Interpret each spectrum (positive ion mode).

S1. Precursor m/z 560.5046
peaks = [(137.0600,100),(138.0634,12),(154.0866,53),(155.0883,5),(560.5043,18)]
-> [M+H]+ of C36H65NO3; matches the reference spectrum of C(CCCCCCCCCCCCCCCCCCCC)CCCCCCC(=O)NCCc1ccc(O)c(O)c1. Chain isomers are possible. Retention time: 696 s.

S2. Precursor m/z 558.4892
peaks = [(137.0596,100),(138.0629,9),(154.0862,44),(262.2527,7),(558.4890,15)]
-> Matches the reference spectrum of FA 28:1 amide of dopamine: C36H63NO3, ion [M+H]+. The chain is known only by its carbons and double bonds. (N-acyl amide). Retention time: 665 s.

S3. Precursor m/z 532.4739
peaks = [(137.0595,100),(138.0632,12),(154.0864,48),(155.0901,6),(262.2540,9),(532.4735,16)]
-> Level 2: C34H61NO3 | [M+H]+ | CCCCCCCCCCCCCCCCCCCCCCCCCC(=O)NCCc1ccc(O)c(O)c1 Branching and double-bond position are not determined by this spectrum. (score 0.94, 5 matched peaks). Retention time: 660 s.

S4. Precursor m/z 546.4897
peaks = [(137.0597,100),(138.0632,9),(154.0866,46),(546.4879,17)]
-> C35H63NO3, [M+H]+, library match (level 2). SMILES CCCCCCCCCCCCCCCCCCCCCCCCCCC(=O)NCCc1ccc(O)c(O)c1 The spectrum does not place double bonds or branches. Retention time: 676 s.

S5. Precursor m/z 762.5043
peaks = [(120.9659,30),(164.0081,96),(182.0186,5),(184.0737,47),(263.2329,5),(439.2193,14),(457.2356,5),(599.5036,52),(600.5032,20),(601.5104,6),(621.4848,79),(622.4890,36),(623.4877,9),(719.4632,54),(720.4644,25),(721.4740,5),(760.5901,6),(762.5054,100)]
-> The ion is C41H74NNaO8P+. Class: Glycerophospholipids. Retention time: 788 s.

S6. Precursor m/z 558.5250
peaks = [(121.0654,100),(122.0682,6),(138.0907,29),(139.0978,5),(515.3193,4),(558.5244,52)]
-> C37H67NO2, [M+H]+, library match (level 2). SMILES C(CCCCCCCCCCCCCCCCCCCCCCCC)CCCC(=O)NCCc1ccc(O)cc1 Chain, branch and double-bond positions are not determined. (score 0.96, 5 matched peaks). Retention time: 742 s.

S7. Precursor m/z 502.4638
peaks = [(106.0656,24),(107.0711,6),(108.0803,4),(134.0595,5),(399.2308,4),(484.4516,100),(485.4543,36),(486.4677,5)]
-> Ion C33H60NO2+, likely [M+H]+ of C33H59NO2; structure open. Retention time: 706 s.

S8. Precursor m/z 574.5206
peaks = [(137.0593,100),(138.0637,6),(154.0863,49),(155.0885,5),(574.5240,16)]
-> C37H67NO3, [M+H]+, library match (level 2). SMILES CCCCCCCCCCCCCCCCCCCCCCCCCCCCC(=O)NCCc1ccc(O)c(O)c1 Chain isomers are possible. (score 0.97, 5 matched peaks). Retention time: 716 s.

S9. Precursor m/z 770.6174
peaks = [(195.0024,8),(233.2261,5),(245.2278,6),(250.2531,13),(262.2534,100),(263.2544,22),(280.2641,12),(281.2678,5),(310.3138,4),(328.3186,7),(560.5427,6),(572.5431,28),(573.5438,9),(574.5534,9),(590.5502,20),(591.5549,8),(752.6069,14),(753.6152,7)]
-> Lipid HexCer 38:2;O3 (C44H83NO9, [M+H]+); chains and positions are not fixed. Retention time: 668 s.

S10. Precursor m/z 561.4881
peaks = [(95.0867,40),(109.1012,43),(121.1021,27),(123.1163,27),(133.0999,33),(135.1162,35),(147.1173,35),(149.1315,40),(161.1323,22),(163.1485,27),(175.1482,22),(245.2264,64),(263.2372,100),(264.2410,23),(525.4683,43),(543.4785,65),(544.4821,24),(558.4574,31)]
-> The ion is C36H65O4+. Retention time: 679 s.

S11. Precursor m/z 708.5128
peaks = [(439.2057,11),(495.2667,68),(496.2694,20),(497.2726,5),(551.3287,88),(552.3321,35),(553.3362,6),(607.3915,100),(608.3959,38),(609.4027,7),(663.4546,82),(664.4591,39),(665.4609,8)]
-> Unassigned. Retention time: 710 s.

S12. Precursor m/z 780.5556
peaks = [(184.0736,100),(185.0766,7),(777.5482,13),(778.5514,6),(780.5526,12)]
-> phosphatidylcholine; PC 36:5; C44H78NO8P; [M+H]+. Retention time: 665 s.

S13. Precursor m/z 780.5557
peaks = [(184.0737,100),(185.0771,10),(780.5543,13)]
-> [M+H]+ of PC 36:5, C44H78NO8P (rule-based lipid annotation). Retention time: 701 s.

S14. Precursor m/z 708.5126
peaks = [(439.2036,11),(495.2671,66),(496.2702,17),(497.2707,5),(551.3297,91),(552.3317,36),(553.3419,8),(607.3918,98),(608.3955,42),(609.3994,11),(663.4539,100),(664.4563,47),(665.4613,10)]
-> No annotation. Retention time: 709 s.

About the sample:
Source given for the study: food metagenome
Acquired on: maXis
Sample metadata: material: golden quinoa pilaf
Project: GFOP - subsets - Qemistree
